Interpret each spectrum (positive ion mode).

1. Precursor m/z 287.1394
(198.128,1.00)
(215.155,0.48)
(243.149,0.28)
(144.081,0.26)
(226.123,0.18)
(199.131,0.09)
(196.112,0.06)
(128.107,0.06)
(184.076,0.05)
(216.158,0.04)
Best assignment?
Ion C16H19N2O3+, likely [M+H]+ of C16H18N2O3; structure open. It comes off at 184 s.
Fragment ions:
  128.107 = C7H14NO+
  144.081 = C10H10N+
  184.076 = C12H10NO+
  196.112 = C14H14N+
  198.128 = C14H16N+
  215.155 = C14H19N2+
  226.123 = C15H16NO+
  243.149 = C15H19N2O+

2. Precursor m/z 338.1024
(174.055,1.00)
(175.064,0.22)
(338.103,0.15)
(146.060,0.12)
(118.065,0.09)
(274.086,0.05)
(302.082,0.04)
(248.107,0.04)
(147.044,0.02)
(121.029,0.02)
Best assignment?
Tentative composition C19H16NO5+. It comes off at 219 s.
Fragment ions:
  118.065 = C8H8N+
  146.060 = C9H8NO+
  174.055 = C10H8NO2+
  175.064 = C10H9NO2+•
  248.107 = C17H14NO+
  274.086 = C18H12NO2+
  302.082 = C19H12NO3+
  338.103 = C19H16NO5+ precursor

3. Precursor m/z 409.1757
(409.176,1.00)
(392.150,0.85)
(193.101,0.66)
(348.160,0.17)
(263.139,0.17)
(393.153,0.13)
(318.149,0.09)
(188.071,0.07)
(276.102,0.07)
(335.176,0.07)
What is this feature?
Ion C23H25N2O5+, likely [M+H]+ of C23H24N2O5; structure open. Likely class: Carboxylic acids and derivatives. It comes off at 217 s.
Fragment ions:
  188.071 = C11H10NO2+
  193.101 = C15H13+
  263.139 = C14H19N2O3+
  276.102 = C18H14NO2+
  318.149 = C21H20NO2+
  335.176 = C21H23N2O2+
  348.160 = C22H22NO3+
  392.150 = C23H22NO5+
  409.176 = C23H25N2O5+ precursor

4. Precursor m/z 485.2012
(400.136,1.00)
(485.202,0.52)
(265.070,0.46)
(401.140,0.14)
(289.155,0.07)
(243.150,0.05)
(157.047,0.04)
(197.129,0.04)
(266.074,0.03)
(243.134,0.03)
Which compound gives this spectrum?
Unknown. It comes off at 204 s.

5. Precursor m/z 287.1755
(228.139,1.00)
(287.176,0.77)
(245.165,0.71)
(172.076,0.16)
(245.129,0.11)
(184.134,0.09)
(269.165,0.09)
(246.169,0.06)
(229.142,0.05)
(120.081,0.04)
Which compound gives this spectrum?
Ion C17H23N2O2+, likely [M+H]+ of C17H22N2O2; structure open. It comes off at 240 s.
Fragment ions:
  172.076 = C11H10NO+
  184.134 = C10H18NO2+
  228.139 = C15H18NO+
  245.129 = C14H17N2O2+
  245.165 = C15H21N2O+
  269.165 = C17H21N2O+
  287.176 = C17H23N2O2+ precursor
Structure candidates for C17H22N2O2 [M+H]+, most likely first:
  CC(=O)NCCC1=CC2C(CC(C)C)=CC(=O)N=C2C=C1: 0.06
  Brocaeloid A, C=CC(C)(C)C1Nc2ccccc2C(=O)C1CNC(C)=O: 0.05
  CC(=O)N1C(c2ccccc2)CC2(C)NC(=O)CCCC12: 0.04
  none of these: 0.85

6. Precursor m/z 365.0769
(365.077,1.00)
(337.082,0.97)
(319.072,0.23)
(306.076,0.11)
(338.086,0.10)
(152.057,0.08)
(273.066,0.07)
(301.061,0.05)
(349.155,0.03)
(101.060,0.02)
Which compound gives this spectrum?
Ion C19H13N2O6+, likely [M+H]+ of C19H12N2O6; structure open. It comes off at 236 s.
Fragment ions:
  273.066 = C17H9N2O2+
  306.076 = C18H12NO4+
  319.072 = C18H11N2O4+
  337.082 = C18H13N2O5+
  365.077 = C19H13N2O6+ precursor

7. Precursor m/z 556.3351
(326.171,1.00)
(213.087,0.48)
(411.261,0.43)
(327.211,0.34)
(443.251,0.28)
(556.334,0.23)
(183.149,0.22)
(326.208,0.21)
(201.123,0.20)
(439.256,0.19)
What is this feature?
Ion C26H46N5O8+, likely [M+H]+ of C26H45N5O8; structure open. Likely class: Polypeptides. It comes off at 191 s.
Fragment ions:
  183.149 = C10H19N2O+
  201.123 = C9H17N2O3+
  213.087 = C9H13N2O4+
  326.171 = C15H24N3O5+
  326.208 = C16H28N3O4+
  411.261 = C20H35N4O5+
  439.256 = C21H35N4O6+
  443.251 = C20H35N4O7+
  556.334 = C26H46N5O8+ precursor

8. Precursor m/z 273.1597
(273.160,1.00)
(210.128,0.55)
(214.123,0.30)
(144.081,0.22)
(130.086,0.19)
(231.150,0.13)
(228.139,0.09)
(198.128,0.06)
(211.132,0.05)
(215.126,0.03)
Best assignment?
Ion C16H21N2O2+, likely [M+H]+ of C16H20N2O2; structure open. It comes off at 217 s.
Fragment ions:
  130.086 = C6H12NO2+
  144.081 = C10H10N+
  198.128 = C14H16N+
  210.128 = C15H16N+
  214.123 = C14H16NO+
  228.139 = C15H18NO+
  231.150 = C14H19N2O+
  273.160 = C16H21N2O2+ precursor

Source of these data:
Organism or sample type: Pseudomonas sp. NP28-5
Instrument: Q Exactive
Study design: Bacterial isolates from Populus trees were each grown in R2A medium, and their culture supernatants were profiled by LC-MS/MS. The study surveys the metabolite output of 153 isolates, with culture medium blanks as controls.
Sample metadata: medium: R2A; extract: methanol-water (1:1); material: culture supernatant; strain: Pseudomonas sp. NP28-5; method: C18 reverse phase, positive mode, Q Exactive
Study: Populus trees 153 microbial isolates
Keywords: Populus tree, Plant-microbiome
MassIVE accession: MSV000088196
